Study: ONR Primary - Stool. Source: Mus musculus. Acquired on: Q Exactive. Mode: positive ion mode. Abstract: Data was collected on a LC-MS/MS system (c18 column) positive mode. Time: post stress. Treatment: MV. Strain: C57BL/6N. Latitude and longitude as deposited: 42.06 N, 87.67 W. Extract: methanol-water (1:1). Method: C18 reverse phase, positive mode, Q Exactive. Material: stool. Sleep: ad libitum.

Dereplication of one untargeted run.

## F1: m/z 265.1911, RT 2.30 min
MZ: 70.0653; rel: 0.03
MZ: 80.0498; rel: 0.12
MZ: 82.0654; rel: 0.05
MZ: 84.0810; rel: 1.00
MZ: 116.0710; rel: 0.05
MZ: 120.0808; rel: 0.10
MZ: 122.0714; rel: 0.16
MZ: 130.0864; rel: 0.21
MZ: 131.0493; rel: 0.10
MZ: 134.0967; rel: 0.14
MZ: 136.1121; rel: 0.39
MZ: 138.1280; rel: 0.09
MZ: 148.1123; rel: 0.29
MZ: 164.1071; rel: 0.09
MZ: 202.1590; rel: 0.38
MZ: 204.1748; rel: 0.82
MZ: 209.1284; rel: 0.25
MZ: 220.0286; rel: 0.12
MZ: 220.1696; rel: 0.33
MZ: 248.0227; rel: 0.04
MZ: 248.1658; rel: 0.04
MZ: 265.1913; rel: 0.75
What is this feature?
Tentative composition C15H25N2O2+. Class: Carboxylic acids and derivatives. (p = 0.79).
Assigned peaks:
  m/z 265.1913 C15H25N2O2+ precursor
  m/z 220.1696 C14H22NO+ (loss of CH3NO)
  m/z 209.1284 C11H17N2O2+ (loss of C4H8)
  m/z 204.1748 C14H22N+ (loss of CH3NO2)
  m/z 202.1590 C14H20N+ (loss of CH5NO2)
  m/z 164.1071 C10H14NO+ (loss of C5H11NO)
  m/z 148.1123 C10H14N+ (loss of C5H11NO2)
  m/z 138.1280 C9H16N+ (loss of C6H9NO2)
  m/z 136.1121 C9H14N+ (loss of C6H11NO2)
  m/z 134.0967 C9H12N+ (loss of C6H13NO2)
  m/z 131.0493 C9H7O+ (loss of C6H18N2O)
  m/z 130.0864 C6H12NO2+ (loss of C9H13N)
  m/z 120.0808 C8H10N+ (loss of C7H15NO2)
  m/z 116.0710 C5H10NO2+ (loss of C10H15N)
  m/z 84.0810 C5H10N+ (loss of C10H15NO2)
  m/z 82.0654 C5H8N+ (loss of C10H17NO2)
  m/z 80.0498 C5H6N+ (loss of C10H19NO2)

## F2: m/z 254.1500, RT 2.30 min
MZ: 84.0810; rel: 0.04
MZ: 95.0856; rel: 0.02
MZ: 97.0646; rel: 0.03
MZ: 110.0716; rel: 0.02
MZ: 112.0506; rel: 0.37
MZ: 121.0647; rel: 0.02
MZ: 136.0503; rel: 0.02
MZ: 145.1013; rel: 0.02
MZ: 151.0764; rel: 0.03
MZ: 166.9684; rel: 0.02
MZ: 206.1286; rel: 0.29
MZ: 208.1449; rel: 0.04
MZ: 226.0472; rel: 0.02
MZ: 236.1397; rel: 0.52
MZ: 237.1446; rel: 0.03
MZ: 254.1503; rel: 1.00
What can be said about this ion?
C12H20N3O3+; most likely C12H19N3O3 as [M+H]+. No structure assigned. (p = 0.72).
Assigned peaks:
  m/z 254.1503 C12H20N3O3+ precursor
  m/z 236.1397 C12H18N3O2+ (loss of H2O)
  m/z 208.1449 C11H18N3O+ (loss of CH2O2)
  m/z 206.1286 C11H16N3O+ (loss of CH4O2)
  m/z 151.0764 C9H11O2+ (loss of C3H9N3O)
  m/z 145.1013 C11H13+ (loss of CH7N3O3)
  m/z 136.0503 C6H6N3O+ (loss of C6H14O2)
  m/z 121.0647 C8H9O+ (loss of C4H11N3O2)
  m/z 112.0506 C4H6N3O+ (loss of C8H14O2)
  m/z 110.0716 C5H8N3+ (loss of C7H12O3)
  m/z 97.0646 C6H9O+ (loss of C6H11N3O2)
  m/z 95.0856 C7H11+ (loss of C5H9N3O3)
  m/z 84.0810 C5H10N+ (loss of C7H10N2O3)

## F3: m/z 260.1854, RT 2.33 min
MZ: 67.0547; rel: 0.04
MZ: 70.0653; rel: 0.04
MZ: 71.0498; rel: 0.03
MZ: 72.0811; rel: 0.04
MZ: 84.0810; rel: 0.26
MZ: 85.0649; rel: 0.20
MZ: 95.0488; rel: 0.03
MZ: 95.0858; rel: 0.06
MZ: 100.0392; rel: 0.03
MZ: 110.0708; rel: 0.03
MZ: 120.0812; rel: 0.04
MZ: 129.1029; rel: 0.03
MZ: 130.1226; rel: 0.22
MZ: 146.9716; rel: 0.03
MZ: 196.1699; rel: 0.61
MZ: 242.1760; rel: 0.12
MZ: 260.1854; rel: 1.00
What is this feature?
The ion is C13H26NO4+. (p = 0.98).
Assigned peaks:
  m/z 260.1854 C13H26NO4+ precursor
  m/z 242.1760 C13H24NO3+ (loss of H2O)
  m/z 196.1699 C12H22NO+ (loss of CH2O2 + H2O)
  m/z 130.1226 C7H16NO+ (loss of C6H10O3)
  m/z 120.0812 C8H10N+ (loss of C5H16O4)
  m/z 100.0392 C4H6NO2+ (loss of C9H20O2)
  m/z 95.0858 C7H11+ (loss of C6H15NO4)
  m/z 95.0488 C6H7O+ (loss of C7H19NO3)
  m/z 85.0649 C5H9O+ (loss of C8H17NO3)
  m/z 84.0810 C5H10N+ (loss of C8H16O4)
  m/z 72.0811 C4H10N+ (loss of C9H16O4)
  m/z 71.0498 C4H7O+ (loss of C9H19NO3)
  m/z 70.0653 C4H8N+ (loss of C9H18O4)
  m/z 67.0547 C5H7+ (loss of C8H19NO4)

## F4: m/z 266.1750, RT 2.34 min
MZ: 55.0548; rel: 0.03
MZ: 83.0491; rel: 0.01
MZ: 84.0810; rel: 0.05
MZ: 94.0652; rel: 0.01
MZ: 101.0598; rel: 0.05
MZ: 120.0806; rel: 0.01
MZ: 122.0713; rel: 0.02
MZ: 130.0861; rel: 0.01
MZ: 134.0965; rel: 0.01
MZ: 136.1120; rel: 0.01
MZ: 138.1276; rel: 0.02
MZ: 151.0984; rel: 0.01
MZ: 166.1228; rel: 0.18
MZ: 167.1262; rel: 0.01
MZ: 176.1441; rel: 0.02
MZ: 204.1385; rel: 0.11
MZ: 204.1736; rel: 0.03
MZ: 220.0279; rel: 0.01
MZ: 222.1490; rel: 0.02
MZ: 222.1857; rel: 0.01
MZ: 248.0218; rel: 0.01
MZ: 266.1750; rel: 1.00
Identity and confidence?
The ion is C15H24NO3+. (p = 0.99).
Assigned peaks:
  m/z 266.1750 C15H24NO3+ precursor
  m/z 222.1490 C13H20NO2+ (loss of C2H4O)
  m/z 204.1385 C13H18NO+ (loss of C2H6O2)
  m/z 176.1441 C12H18N+ (loss of C3H6O3)
  m/z 166.1228 C10H16NO+ (loss of C5H8O2)
  m/z 138.1276 C9H16N+ (loss of C6H8O3)
  m/z 101.0598 C5H9O2+ (loss of C10H15NO)
  m/z 84.0810 C5H10N+ (loss of C10H14O3)
  m/z 83.0491 C5H7O+ (loss of C10H17NO2)
  m/z 55.0548 C4H7+

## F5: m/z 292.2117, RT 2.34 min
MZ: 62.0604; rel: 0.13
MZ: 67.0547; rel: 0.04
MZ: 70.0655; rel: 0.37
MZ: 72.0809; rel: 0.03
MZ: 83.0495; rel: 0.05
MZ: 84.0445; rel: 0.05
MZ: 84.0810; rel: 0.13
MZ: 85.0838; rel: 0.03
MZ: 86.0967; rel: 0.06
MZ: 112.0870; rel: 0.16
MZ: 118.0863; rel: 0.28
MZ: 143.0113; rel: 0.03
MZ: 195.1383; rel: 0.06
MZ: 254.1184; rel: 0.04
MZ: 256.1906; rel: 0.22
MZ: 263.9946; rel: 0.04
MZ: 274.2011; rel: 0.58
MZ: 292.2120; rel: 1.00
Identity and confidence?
C14H30NO5+; most likely C14H29NO5 as [M+H]+. No structure assigned. (p = 0.91).
Assigned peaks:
  m/z 292.2120 C14H30NO5+ precursor
  m/z 274.2011 C14H28NO4+ (loss of H2O)
  m/z 256.1906 C14H26NO3+ (loss of 2 H2O)
  m/z 195.1383 C12H19O2+ (loss of C2H11NO3)
  m/z 118.0863 C5H12NO2+ (loss of C9H18O3)
  m/z 86.0967 C5H12N+
  m/z 84.0810 C5H10N+
  m/z 84.0445 C4H6NO+
  m/z 83.0495 C5H7O+
  m/z 72.0809 C4H10N+
  m/z 70.0655 C4H8N+
  m/z 67.0547 C5H7+
  m/z 62.0604 C2H8NO+

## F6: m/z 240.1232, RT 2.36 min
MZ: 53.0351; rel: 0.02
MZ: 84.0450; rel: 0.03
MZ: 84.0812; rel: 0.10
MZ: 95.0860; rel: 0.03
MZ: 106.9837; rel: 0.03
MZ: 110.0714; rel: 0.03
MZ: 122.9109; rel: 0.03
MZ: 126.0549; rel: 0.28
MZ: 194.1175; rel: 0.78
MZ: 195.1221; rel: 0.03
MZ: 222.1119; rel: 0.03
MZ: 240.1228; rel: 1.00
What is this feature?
C12H18NO4+; most likely C12H17NO4 as [M+H]+. No structure assigned. (p = 0.99).
Assigned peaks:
  m/z 240.1228 C12H18NO4+ precursor
  m/z 194.1175 C11H16NO2+ (loss of CH2O2)
  m/z 126.0549 C6H8NO2+ (loss of C6H10O2)
  m/z 95.0860 C7H11+ (loss of C5H7NO4)
  m/z 84.0812 C5H10N+ (loss of C7H8O4)

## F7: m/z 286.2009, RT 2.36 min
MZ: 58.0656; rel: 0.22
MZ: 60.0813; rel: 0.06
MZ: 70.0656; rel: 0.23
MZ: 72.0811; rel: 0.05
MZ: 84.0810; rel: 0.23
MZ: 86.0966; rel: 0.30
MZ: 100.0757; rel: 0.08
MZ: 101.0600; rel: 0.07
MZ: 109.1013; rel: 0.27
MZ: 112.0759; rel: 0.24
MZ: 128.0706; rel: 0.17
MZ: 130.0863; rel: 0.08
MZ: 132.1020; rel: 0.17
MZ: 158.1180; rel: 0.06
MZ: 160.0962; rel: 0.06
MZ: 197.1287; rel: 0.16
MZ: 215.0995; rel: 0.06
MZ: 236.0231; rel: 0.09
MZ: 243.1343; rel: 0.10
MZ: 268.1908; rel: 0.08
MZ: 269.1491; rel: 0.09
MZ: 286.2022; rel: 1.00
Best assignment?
Tentative composition C15H28NO4+. (p = 0.53).
Assigned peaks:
  m/z 286.2022 C15H28NO4+ precursor
  m/z 268.1908 C15H26NO3+ (loss of H2O)
  m/z 160.0962 C7H14NO3+ (loss of C8H14O)
  m/z 158.1180 C8H16NO2+ (loss of C7H12O2)
  m/z 132.1020 C6H14NO2+ (loss of C9H14O2)
  m/z 130.0863 C6H12NO2+ (loss of C9H16O2)
  m/z 128.0706 C6H10NO2+ (loss of C9H18O2)
  m/z 112.0759 C6H10NO+ (loss of C9H18O3)
  m/z 109.1013 C8H13+ (loss of C7H15NO4)
  m/z 101.0600 C5H9O2+ (loss of C10H19NO2)
  m/z 100.0757 C5H10NO+ (loss of C10H18O3)
  m/z 86.0966 C5H12N+
  m/z 84.0810 C5H10N+
  m/z 72.0811 C4H10N+
  m/z 70.0656 C4H8N+
  m/z 60.0813 C3H10N+
  m/z 58.0656 C3H8N+

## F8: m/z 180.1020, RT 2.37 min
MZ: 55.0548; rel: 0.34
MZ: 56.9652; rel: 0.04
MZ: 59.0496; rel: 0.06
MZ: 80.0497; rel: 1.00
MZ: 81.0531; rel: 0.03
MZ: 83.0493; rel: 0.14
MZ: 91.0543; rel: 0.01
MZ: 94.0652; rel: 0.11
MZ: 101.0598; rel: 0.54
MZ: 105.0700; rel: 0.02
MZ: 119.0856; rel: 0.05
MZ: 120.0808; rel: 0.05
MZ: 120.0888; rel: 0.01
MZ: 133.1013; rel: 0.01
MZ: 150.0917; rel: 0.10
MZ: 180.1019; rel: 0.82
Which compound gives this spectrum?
The ion is C10H14NO2+. (p = 1.00).
Assigned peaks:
  m/z 180.1019 C10H14NO2+ precursor
  m/z 150.0917 C9H12NO+ (loss of CH2O)
  m/z 120.0808 C8H10N+ (loss of C2H4O2)
  m/z 119.0856 C9H11+ (loss of CH3NO2)
  m/z 101.0598 C5H9O2+ (loss of C5H5N)
  m/z 94.0652 C6H8N+ (loss of C4H6O2)
  m/z 83.0493 C5H7O+ (loss of C5H7NO)
  m/z 80.0497 C5H6N+ (loss of C5H8O2)
  m/z 59.0496 C3H7O+ (loss of C7H7NO)
  m/z 55.0548 C4H7+ (loss of C6H7NO2)
Ranked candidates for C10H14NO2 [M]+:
  carboxybutylpyridinium, O=C(O)CCCC[n+]1ccccc1 (29%)
  none of these (71%)

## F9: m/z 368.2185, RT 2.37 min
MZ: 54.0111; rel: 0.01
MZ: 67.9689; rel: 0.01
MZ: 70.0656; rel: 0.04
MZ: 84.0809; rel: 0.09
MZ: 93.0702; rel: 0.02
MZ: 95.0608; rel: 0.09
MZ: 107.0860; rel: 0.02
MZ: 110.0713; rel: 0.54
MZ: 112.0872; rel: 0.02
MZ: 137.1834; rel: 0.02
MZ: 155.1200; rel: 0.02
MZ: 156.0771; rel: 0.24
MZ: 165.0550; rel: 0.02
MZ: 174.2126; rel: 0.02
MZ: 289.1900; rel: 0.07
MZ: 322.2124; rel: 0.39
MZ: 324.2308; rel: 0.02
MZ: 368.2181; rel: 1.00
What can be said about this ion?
C18H30N3O5+; most likely C18H29N3O5 as [M+H]+. No structure assigned. Class: Carboxylic acids and derivatives. (p = 0.95).
Assigned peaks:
  m/z 368.2181 C18H30N3O5+ precursor
  m/z 322.2124 C17H28N3O3+ (loss of CH2O2)
  m/z 289.1900 C17H25N2O2+ (loss of CH5NO3)
  m/z 156.0771 C6H10N3O2+
  m/z 112.0872 C5H10N3+
  m/z 110.0713 C5H8N3+
  m/z 95.0608 C5H7N2+
  m/z 93.0702 C7H9+
  m/z 84.0809 C5H10N+
  m/z 70.0656 C4H8N+
Ranked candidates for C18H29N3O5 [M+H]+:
  O=C(O)CCCCCCCCCCC(=O)NC(Cc1cnc[nH]1)C(=O)O (in silico) (21%)
  none of these (79%)

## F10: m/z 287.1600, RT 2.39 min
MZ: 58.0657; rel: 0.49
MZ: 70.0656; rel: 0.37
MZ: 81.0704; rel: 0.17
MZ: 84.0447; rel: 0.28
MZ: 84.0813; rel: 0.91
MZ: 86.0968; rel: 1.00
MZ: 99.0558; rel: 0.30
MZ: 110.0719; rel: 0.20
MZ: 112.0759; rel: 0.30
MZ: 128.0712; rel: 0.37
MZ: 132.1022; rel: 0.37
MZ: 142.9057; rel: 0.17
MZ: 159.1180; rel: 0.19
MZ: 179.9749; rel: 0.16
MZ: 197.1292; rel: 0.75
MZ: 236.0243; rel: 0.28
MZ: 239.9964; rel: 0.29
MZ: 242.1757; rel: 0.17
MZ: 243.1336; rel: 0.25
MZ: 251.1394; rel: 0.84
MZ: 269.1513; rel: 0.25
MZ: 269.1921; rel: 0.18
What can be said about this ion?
Tentative composition C13H23N2O5+. (p = 0.80).
Assigned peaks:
  m/z 251.1394 C13H19N2O3+ (loss of 2 H2O)
  m/z 243.1336 C11H19N2O4+ (loss of C2H4O)
  m/z 197.1292 C10H17N2O2+ (loss of C3H6O3)
  m/z 132.1022 C6H14NO2+ (loss of C7H9NO3)
  m/z 128.0712 C6H10NO2+ (loss of C7H13NO3)
  m/z 112.0759 C6H10NO+ (loss of C7H13NO4)
  m/z 99.0558 C4H7N2O+ (loss of C9H16O4)
  m/z 86.0968 C5H12N+
  m/z 84.0813 C5H10N+
  m/z 84.0447 C4H6NO+
  m/z 81.0704 C6H9+
  m/z 70.0656 C4H8N+
  m/z 58.0657 C3H8N+

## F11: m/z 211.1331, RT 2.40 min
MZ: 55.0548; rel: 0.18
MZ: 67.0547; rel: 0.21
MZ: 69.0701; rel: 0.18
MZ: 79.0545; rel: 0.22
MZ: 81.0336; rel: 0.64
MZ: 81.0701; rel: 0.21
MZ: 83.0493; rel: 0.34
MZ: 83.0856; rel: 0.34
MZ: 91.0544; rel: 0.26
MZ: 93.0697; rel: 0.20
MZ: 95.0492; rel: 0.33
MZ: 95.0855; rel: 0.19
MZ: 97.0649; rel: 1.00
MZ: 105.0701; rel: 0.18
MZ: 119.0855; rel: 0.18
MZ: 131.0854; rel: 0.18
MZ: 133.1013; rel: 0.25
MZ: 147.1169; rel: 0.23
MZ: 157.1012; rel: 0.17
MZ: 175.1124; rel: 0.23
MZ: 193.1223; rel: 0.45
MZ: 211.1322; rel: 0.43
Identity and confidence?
The ion is C12H19O3+. (p = 1.00).
Assigned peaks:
  m/z 211.1322 C12H19O3+ precursor
  m/z 193.1223 C12H17O2+ (loss of H2O)
  m/z 175.1124 C12H15O+ (loss of 2 H2O)
  m/z 157.1012 C12H13+ (loss of 3 H2O)
  m/z 147.1169 C11H15+ (loss of CH2O2 + H2O)
  m/z 133.1013 C10H13+ (loss of C2H6O3)
  m/z 131.0854 C10H11+ (loss of C2H8O3)
  m/z 119.0855 C9H11+ (loss of C3H8O3)
  m/z 105.0701 C8H9+ (loss of C4H10O3)
  m/z 97.0649 C6H9O+ (loss of C6H10O2)
  m/z 95.0855 C7H11+ (loss of C5H8O3)
  m/z 95.0492 C6H7O+ (loss of C6H12O2)
  m/z 93.0697 C7H9+ (loss of C5H10O3)
  m/z 91.0544 C7H7+ (loss of C5H12O3)
  m/z 83.0856 C6H11+ (loss of C6H8O3)
  m/z 83.0493 C5H7O+ (loss of C7H12O2)
  m/z 81.0701 C6H9+ (loss of C6H10O3)
  m/z 81.0336 C5H5O+ (loss of C7H14O2)
  m/z 79.0545 C6H7+ (loss of C6H12O3)
  m/z 69.0701 C5H9+ (loss of C7H10O3)
  m/z 67.0547 C5H7+ (loss of C7H12O3)
  m/z 55.0548 C4H7+ (loss of C8H12O3)

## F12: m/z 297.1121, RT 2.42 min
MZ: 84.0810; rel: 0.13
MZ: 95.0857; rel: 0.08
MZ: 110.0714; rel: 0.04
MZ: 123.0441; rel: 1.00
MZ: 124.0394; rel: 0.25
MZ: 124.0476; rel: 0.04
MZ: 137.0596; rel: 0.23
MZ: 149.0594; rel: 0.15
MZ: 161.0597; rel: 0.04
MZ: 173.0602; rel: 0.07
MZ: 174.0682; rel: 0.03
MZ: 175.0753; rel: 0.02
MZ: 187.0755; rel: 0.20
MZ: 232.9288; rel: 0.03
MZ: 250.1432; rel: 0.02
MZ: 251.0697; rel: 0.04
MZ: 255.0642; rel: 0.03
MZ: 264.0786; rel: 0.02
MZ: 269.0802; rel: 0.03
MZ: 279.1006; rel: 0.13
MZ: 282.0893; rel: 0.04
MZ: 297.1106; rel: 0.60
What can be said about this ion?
Level 4: C18H17O4+.
Assigned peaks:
  m/z 297.1106 C18H17O4+ precursor
  m/z 279.1006 C18H15O3+ (loss of H2O)
  m/z 187.0755 C12H11O2+ (loss of C6H6O2)
  m/z 173.0602 C11H9O2+ (loss of C7H8O2)
  m/z 149.0594 C9H9O2+ (loss of C9H8O2)
  m/z 137.0596 C8H9O2+ (loss of C10H8O2)
  m/z 123.0441 C7H7O2+ (loss of C11H10O2)
  m/z 95.0857 C7H11+

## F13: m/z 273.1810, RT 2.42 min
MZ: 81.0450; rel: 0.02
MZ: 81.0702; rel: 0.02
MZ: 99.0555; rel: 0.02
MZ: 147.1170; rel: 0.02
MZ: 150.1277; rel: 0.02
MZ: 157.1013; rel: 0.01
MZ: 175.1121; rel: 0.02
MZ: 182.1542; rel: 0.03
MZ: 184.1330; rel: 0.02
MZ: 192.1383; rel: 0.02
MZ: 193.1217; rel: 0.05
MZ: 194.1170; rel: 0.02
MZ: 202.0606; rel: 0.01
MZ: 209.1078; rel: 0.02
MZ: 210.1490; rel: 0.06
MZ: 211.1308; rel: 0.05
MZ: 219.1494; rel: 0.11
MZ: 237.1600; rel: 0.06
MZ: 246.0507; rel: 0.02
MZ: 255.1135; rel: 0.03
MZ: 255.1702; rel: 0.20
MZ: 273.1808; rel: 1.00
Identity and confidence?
C13H25N2O4+; most likely C13H24N2O4 as [M+H]+. No structure assigned. (p = 0.88).
Assigned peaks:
  m/z 273.1808 C13H25N2O4+ precursor
  m/z 255.1702 C13H23N2O3+ (loss of H2O)
  m/z 237.1600 C13H21N2O2+ (loss of 2 H2O)
  m/z 219.1494 C13H19N2O+ (loss of 3 H2O)
  m/z 210.1490 C12H20NO2+ (loss of CH5NO2)
  m/z 194.1170 C11H16NO2+ (loss of C2H9NO2)
  m/z 193.1217 C12H17O2+ (loss of CH8N2O2)
  m/z 192.1383 C12H18NO+ (loss of CH7NO3)
  m/z 184.1330 C10H18NO2+ (loss of C3H7NO2)
  m/z 182.1542 C11H20NO+ (loss of C2H5NO3)
  m/z 175.1121 C12H15O+ (loss of CH10N2O3)
  m/z 157.1013 C12H13+ (loss of CH12N2O4)
  m/z 150.1277 C10H16N+ (loss of C3H9NO4)
  m/z 147.1170 C11H15+ (loss of C2H10N2O4)
  m/z 99.0555 C4H7N2O+ (loss of C9H18O3)
  m/z 81.0702 C6H9+ (loss of C7H16N2O4)
  m/z 81.0450 C4H5N2+ (loss of C9H20O4)

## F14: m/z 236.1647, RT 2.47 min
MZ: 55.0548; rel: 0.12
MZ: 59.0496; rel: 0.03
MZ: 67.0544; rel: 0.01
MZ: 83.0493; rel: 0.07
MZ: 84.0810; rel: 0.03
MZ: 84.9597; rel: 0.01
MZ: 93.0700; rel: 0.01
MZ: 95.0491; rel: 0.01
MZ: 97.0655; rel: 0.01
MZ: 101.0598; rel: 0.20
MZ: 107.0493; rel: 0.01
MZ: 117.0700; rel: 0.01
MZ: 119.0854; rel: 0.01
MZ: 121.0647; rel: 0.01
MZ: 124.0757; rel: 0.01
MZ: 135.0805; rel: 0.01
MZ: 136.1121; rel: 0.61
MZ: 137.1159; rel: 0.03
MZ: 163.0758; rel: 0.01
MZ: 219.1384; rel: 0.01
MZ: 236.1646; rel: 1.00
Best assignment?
The ion is C14H22NO2+. (p = 1.00).
Assigned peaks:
  m/z 236.1646 C14H22NO2+ precursor
  m/z 136.1121 C9H14N+ (loss of C5H8O2)
  m/z 101.0598 C5H9O2+ (loss of C9H13N)
  m/z 84.0810 C5H10N+ (loss of C9H12O2)
  m/z 83.0493 C5H7O+ (loss of C9H15NO)
  m/z 59.0496 C3H7O+ (loss of C11H15NO)
  m/z 55.0548 C4H7+ (loss of C10H15NO2)

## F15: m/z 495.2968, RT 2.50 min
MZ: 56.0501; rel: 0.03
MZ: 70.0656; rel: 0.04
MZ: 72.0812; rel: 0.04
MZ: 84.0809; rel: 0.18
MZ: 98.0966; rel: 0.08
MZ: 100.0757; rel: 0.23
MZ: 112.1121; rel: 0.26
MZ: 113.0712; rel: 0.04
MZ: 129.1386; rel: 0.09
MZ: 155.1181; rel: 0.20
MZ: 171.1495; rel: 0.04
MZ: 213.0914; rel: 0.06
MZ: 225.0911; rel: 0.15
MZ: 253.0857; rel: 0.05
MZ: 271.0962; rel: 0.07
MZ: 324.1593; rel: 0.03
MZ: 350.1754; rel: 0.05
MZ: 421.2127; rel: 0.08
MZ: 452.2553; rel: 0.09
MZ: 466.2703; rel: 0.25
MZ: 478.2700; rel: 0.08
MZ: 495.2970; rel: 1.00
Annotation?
C28H39N4O4+; most likely C28H38N4O4 as [M+H]+. No structure assigned. (p = 0.99).
Assigned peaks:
  m/z 495.2970 C28H39N4O4+ precursor
  m/z 478.2700 C28H36N3O4+ (loss of NH3)
  m/z 466.2703 C27H36N3O4+ (loss of CH3N)
  m/z 452.2553 C26H34N3O4+ (loss of C2H5N)
  m/z 421.2127 C25H29N2O4+ (loss of C3H10N2)
  m/z 350.1754 C22H24NO3+ (loss of C6H15N3O)
  m/z 324.1593 C20H22NO3+ (loss of C8H17N3O)
  m/z 271.0962 C16H15O4+
  m/z 253.0857 C16H13O3+
  m/z 225.0911 C15H13O2+
  m/z 213.0914 C14H13O2+
  m/z 171.1495 C9H19N2O+
  m/z 155.1181 C8H15N2O+
  m/z 129.1386 C7H17N2+
  m/z 113.0712 C5H9N2O+
  m/z 112.1121 C7H14N+
  m/z 100.0757 C5H10NO+
  m/z 98.0966 C6H12N+
  m/z 84.0809 C5H10N+
  m/z 72.0812 C4H10N+
  m/z 70.0656 C4H8N+
  m/z 56.0501 C3H6N+
Ranked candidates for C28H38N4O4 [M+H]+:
  O=C1CC2NCCCNCCCCN(CCCN1)C(=O)CCc1ccc(O)c(c1)Oc1ccc2cc1 (in silico) (18%)
  none of these (82%)

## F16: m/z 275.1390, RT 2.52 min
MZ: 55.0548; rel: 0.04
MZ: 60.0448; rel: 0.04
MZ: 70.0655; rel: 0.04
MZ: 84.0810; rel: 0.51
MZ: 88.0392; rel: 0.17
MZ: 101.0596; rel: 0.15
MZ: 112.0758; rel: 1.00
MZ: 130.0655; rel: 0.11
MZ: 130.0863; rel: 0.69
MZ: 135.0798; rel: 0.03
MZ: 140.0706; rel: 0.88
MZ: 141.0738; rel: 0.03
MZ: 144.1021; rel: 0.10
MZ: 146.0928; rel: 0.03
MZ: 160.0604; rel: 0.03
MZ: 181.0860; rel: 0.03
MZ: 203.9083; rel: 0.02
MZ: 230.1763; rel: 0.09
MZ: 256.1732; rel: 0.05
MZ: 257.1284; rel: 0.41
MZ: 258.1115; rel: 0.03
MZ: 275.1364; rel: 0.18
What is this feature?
C15H19N2O3+; most likely C15H18N2O3 as [M+H]+. No structure assigned. (p = 0.95).
Assigned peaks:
  m/z 275.1364 C15H19N2O3+ precursor
  m/z 257.1284 C15H17N2O2+ (loss of H2O)
  m/z 144.1021 C7H14NO2+ (loss of C8H5NO)
  m/z 140.0706 C7H10NO2+ (loss of C8H9NO)
  m/z 130.0863 C6H12NO2+ (loss of C9H7NO)
  m/z 130.0655 C9H8N+ (loss of C6H11NO3)
  m/z 112.0758 C6H10NO+ (loss of C9H9NO2)
  m/z 101.0596 C5H9O2+ (loss of C10H10N2O)
  m/z 88.0392 C3H6NO2+ (loss of C12H13NO)
  m/z 84.0810 C5H10N+ (loss of C10H9NO3)
Ranked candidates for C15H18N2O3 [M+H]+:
  O=C(O)CCCCNCC(=O)c1c[nH]c2ccccc12 (in silico) (10%)
  none of these (90%)

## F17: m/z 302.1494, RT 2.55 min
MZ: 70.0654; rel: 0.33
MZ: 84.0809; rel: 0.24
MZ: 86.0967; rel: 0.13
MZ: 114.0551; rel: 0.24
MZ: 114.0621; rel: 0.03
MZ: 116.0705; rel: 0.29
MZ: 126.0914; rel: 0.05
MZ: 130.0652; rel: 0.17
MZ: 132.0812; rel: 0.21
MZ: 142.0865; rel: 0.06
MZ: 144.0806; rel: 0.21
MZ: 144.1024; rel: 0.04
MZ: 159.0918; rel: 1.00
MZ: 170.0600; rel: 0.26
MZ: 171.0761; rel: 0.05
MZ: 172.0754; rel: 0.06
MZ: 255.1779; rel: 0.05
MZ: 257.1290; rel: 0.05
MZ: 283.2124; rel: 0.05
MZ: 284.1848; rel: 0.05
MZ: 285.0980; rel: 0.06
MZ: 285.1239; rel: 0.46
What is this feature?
trp-pro, NC(Cc1c[nH]c2ccccc12)C(=O)N1CCCC1C(=O)O or a close isomer (C16H19N3O3, [M+H]+). Class: Carboxylic acids and derivatives. (p = 0.91).
Assigned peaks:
  m/z 285.1239 C16H17N2O3+ (loss of NH3)
  m/z 257.1290 C15H17N2O2+ (loss of CH3NO)
  m/z 172.0754 C11H10NO+ (loss of C5H10N2O2)
  m/z 171.0761 C7H11N2O3+ (loss of C9H9N)
  m/z 170.0600 C11H8NO+ (loss of C5H12N2O2)
  m/z 159.0918 C10H11N2+ (loss of C6H9NO3)
  m/z 144.0806 C10H10N+ (loss of C6H10N2O3)
  m/z 142.0865 C7H12NO2+ (loss of C9H8N2O)
  m/z 132.0812 C9H10N+ (loss of C7H10N2O3)
  m/z 130.0652 C9H8N+ (loss of C7H12N2O3)
  m/z 126.0914 C7H12NO+ (loss of C9H8N2O2)
  m/z 116.0705 C5H10NO2+ (loss of C11H10N2O)
  m/z 114.0551 C5H8NO2+ (loss of C11H12N2O)
  m/z 86.0967 C5H12N+
  m/z 84.0809 C5H10N+
  m/z 70.0654 C4H8N+
Ranked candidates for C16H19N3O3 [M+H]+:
  trp-pro, NC(Cc1c[nH]c2ccccc12)C(=O)N1CCCC1C(=O)O (91%)
  none of these (9%)

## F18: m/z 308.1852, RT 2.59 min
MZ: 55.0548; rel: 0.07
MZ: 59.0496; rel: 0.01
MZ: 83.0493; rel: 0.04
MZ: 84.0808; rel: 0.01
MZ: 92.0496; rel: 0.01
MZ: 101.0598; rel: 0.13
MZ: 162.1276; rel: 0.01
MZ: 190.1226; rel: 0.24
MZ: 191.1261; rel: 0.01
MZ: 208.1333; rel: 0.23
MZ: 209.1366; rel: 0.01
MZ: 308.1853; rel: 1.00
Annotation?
Tentative composition C17H26NO4+. (p = 0.77).
Assigned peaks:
  m/z 308.1853 C17H26NO4+ precursor
  m/z 208.1333 C12H18NO2+ (loss of C5H8O2)
  m/z 190.1226 C12H16NO+ (loss of C5H10O3)
  m/z 101.0598 C5H9O2+
  m/z 84.0808 C5H10N+
  m/z 83.0493 C5H7O+
  m/z 59.0496 C3H7O+
  m/z 55.0548 C4H7+

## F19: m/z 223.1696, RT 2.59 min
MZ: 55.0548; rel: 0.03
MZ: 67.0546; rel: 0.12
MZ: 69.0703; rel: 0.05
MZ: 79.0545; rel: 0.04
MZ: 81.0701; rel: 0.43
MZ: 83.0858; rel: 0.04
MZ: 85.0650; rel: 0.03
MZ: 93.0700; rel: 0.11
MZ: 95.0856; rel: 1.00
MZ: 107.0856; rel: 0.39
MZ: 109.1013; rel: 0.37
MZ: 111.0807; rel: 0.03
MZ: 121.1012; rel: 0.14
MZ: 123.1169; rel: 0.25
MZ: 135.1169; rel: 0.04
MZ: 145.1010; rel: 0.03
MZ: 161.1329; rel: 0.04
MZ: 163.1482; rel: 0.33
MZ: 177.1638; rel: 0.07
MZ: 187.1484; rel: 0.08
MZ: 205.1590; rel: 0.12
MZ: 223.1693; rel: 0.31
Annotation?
The ion is C14H23O2+. (p = 1.00).
Assigned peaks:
  m/z 223.1693 C14H23O2+ precursor
  m/z 205.1590 C14H21O+ (loss of H2O)
  m/z 187.1484 C14H19+ (loss of 2 H2O)
  m/z 177.1638 C13H21+ (loss of CH2O2)
  m/z 163.1482 C12H19+ (loss of C2H4O2)
  m/z 161.1329 C12H17+ (loss of C2H6O2)
  m/z 123.1169 C9H15+ (loss of C5H8O2)
  m/z 121.1012 C9H13+ (loss of C5H10O2)
  m/z 109.1013 C8H13+ (loss of C6H10O2)
  m/z 107.0856 C8H11+ (loss of C6H12O2)
  m/z 95.0856 C7H11+ (loss of C7H12O2)
  m/z 93.0700 C7H9+ (loss of C7H14O2)
  m/z 83.0858 C6H11+ (loss of C8H12O2)
  m/z 81.0701 C6H9+ (loss of C8H14O2)
  m/z 69.0703 C5H9+ (loss of C9H14O2)
  m/z 67.0546 C5H7+ (loss of C9H16O2)

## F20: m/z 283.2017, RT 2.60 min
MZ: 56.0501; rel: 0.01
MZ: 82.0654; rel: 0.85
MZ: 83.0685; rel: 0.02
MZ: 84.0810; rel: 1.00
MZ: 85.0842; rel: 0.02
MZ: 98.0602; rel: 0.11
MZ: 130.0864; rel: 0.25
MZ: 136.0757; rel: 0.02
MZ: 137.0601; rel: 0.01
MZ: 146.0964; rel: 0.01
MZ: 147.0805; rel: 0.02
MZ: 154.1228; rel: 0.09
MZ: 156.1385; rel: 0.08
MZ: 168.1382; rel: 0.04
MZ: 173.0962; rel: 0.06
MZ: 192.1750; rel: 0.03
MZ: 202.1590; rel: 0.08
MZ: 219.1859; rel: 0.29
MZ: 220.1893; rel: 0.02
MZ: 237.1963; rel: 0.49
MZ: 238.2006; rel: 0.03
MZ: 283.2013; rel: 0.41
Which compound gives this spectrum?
The ion is C15H27N2O3+. (p = 0.96).
Assigned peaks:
  m/z 283.2013 C15H27N2O3+ precursor
  m/z 237.1963 C14H25N2O+ (loss of CH2O2)
  m/z 219.1859 C14H23N2+ (loss of CH2O2 + H2O)
  m/z 202.1590 C14H20N+ (loss of CH7NO3)
  m/z 173.0962 C12H13O+ (loss of C3H14N2O2)
  m/z 168.1382 C10H18NO+ (loss of C5H9NO2)
  m/z 156.1385 C9H18NO+ (loss of C6H9NO2)
  m/z 154.1228 C9H16NO+ (loss of C6H11NO2)
  m/z 130.0864 C6H12NO2+ (loss of C9H15NO)
  m/z 98.0602 C5H8NO+ (loss of C10H19NO2)
  m/z 84.0810 C5H10N+ (loss of C10H17NO3)
  m/z 82.0654 C5H8N+

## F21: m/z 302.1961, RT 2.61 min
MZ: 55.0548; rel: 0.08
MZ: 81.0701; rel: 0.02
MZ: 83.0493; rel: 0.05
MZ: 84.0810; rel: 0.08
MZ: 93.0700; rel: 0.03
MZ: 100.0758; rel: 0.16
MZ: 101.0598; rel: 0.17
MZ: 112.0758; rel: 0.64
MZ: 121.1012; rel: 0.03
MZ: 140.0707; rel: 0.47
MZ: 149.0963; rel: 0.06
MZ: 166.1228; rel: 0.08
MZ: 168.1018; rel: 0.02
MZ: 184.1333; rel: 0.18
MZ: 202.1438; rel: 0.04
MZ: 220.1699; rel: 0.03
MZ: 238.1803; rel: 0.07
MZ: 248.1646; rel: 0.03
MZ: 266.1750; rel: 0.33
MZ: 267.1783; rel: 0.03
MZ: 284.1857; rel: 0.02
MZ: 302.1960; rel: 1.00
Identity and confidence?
C15H28NO5+; most likely C15H27NO5 as [M+H]+. No structure assigned. (p = 0.92).
Assigned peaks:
  m/z 302.1960 C15H28NO5+ precursor
  m/z 266.1750 C15H24NO3+ (loss of 2 H2O)
  m/z 248.1646 C15H22NO2+ (loss of 3 H2O)
  m/z 238.1803 C14H24NO2+ (loss of CH2O2 + H2O)
  m/z 220.1699 C14H22NO+ (loss of CH6O4)
  m/z 202.1438 C10H20NO3+ (loss of C5H8O2)
  m/z 184.1333 C10H18NO2+ (loss of C5H10O3)
  m/z 166.1228 C10H16NO+ (loss of C5H12O4)
  m/z 149.0963 C10H13O+ (loss of C5H15NO4)
  m/z 140.0707 C7H10NO2+ (loss of C8H18O3)
  m/z 121.1012 C9H13+ (loss of C6H15NO5)
  m/z 112.0758 C6H10NO+ (loss of C9H18O4)
  m/z 101.0598 C5H9O2+
  m/z 100.0758 C5H10NO+
  m/z 93.0700 C7H9+
  m/z 84.0810 C5H10N+
  m/z 83.0493 C5H7O+
  m/z 55.0548 C4H7+

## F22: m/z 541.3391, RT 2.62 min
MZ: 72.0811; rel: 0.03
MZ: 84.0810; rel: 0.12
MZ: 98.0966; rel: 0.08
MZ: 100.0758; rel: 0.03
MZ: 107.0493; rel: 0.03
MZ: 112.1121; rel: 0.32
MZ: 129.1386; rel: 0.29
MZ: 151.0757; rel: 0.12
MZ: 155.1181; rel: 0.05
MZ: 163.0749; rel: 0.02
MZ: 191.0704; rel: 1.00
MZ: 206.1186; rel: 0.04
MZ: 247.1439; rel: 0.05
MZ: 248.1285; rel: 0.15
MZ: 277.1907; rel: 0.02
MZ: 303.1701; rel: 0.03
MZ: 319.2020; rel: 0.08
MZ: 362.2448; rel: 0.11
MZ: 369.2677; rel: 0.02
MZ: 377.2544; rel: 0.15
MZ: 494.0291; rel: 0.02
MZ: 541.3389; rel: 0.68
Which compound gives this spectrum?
C30H45N4O5+; most likely C30H44N4O5 as [M+H]+. No structure assigned. (p = 0.90).
Assigned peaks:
  m/z 541.3389 C30H45N4O5+ precursor
  m/z 377.2544 C20H33N4O3+ (loss of C10H12O2)
  m/z 362.2448 C20H32N3O3+ (loss of C10H13NO2)
  m/z 319.2020 C18H27N2O3+
  m/z 248.1285 C14H18NO3+
  m/z 247.1439 C14H19N2O2+
  m/z 191.0704 C11H11O3+
  m/z 155.1181 C8H15N2O+
  m/z 151.0757 C9H11O2+
  m/z 129.1386 C7H17N2+
  m/z 112.1121 C7H14N+
  m/z 98.0966 C6H12N+
  m/z 84.0810 C5H10N+

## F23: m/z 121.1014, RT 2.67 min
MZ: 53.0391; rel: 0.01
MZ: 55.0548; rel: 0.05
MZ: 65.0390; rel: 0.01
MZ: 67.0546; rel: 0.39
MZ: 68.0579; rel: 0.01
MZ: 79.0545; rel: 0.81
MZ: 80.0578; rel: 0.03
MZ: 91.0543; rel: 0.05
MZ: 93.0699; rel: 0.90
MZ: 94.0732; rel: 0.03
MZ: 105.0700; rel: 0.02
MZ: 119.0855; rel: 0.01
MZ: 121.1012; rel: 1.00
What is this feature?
The ion is C9H13+. (p = 1.00).
Assigned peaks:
  m/z 121.1012 C9H13+ precursor
  m/z 93.0699 C7H9+ (loss of C2H4)
  m/z 91.0543 C7H7+ (loss of C2H6)
  m/z 79.0545 C6H7+ (loss of C3H6)
  m/z 67.0546 C5H7+ (loss of C4H6)
  m/z 55.0548 C4H7+ (loss of C5H6)

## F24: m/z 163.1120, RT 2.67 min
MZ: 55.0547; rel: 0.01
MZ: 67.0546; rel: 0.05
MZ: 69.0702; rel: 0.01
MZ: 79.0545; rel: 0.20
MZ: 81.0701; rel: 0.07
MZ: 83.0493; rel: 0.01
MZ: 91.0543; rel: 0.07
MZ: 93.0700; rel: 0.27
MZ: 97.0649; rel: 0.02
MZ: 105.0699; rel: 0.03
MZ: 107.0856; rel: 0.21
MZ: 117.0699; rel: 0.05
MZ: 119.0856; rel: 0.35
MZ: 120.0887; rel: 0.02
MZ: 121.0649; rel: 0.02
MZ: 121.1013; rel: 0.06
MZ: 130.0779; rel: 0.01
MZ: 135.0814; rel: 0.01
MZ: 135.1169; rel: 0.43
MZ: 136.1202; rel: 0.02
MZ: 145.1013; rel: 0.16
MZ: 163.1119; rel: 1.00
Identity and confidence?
The ion is C11H15O+. (p = 1.00).
Assigned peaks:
  m/z 163.1119 C11H15O+ precursor
  m/z 145.1013 C11H13+ (loss of H2O)
  m/z 135.1169 C10H15+ (loss of CO)
  m/z 121.1013 C9H13+ (loss of C2H2O)
  m/z 121.0649 C8H9O+ (loss of C3H6)
  m/z 119.0856 C9H11+ (loss of C2H4O)
  m/z 117.0699 C9H9+ (loss of C2H6O)
  m/z 107.0856 C8H11+ (loss of C3H4O)
  m/z 105.0699 C8H9+ (loss of C3H6O)
  m/z 97.0649 C6H9O+ (loss of C5H6)
  m/z 93.0700 C7H9+ (loss of C4H6O)
  m/z 91.0543 C7H7+ (loss of C4H8O)
  m/z 81.0701 C6H9+ (loss of C5H6O)
  m/z 79.0545 C6H7+ (loss of C5H8O)
  m/z 67.0546 C5H7+ (loss of C6H8O)

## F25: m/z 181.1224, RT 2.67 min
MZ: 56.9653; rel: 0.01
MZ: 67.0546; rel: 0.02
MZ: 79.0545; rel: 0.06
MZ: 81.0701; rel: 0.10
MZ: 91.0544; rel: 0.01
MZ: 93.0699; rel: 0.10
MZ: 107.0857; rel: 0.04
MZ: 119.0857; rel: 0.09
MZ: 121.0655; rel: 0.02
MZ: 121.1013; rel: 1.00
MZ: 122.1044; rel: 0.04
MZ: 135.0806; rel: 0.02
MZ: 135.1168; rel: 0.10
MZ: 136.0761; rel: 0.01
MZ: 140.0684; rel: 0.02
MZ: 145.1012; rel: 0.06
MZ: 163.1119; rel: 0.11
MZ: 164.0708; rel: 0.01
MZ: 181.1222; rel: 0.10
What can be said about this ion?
C11H17O2+; most likely C11H16O2 as [M+H]+. No structure assigned. (p = 0.90).
Assigned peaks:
  m/z 181.1222 C11H17O2+ precursor
  m/z 163.1119 C11H15O+ (loss of H2O)
  m/z 145.1012 C11H13+ (loss of 2 H2O)
  m/z 135.1168 C10H15+ (loss of CH2O2)
  m/z 121.1013 C9H13+ (loss of C2H4O2)
  m/z 119.0857 C9H11+ (loss of C2H6O2)
  m/z 107.0857 C8H11+ (loss of C3H6O2)
  m/z 93.0699 C7H9+ (loss of C4H8O2)
  m/z 81.0701 C6H9+ (loss of C5H8O2)
  m/z 79.0545 C6H7+ (loss of C5H10O2)
